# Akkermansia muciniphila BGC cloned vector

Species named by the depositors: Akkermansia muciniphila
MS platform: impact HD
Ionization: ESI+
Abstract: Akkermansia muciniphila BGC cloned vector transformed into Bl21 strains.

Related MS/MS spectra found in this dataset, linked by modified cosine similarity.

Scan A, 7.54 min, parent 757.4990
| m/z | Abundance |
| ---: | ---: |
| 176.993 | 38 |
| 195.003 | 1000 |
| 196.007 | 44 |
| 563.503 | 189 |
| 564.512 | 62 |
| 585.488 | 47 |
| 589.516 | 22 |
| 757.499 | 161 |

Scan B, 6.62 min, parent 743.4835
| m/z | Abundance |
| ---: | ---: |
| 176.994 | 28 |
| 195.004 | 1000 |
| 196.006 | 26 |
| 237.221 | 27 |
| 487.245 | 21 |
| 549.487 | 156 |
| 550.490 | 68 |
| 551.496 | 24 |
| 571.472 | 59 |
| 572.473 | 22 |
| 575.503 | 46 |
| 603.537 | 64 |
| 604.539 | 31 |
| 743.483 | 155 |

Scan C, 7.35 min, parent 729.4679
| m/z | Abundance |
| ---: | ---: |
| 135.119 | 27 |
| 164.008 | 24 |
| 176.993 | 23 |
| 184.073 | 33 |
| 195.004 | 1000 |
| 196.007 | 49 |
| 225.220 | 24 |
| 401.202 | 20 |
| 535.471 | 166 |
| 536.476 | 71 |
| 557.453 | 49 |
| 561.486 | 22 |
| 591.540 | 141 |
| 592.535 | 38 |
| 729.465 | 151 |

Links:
A = B +CH2 (14.016)
B = C +CH2 (14.016)

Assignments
B: Likely formula C38H73O10P ([M+Na]+, ion C38H73NaO10P+). Likely class: Glycerophospholipids.
A: Likely formula C39H75O10P ([M+Na]+, ion C39H75NaO10P+). Likely class: Glycerophospholipids.
C: Likely formula C37H71O10P ([M+Na]+, ion C37H71NaO10P+).
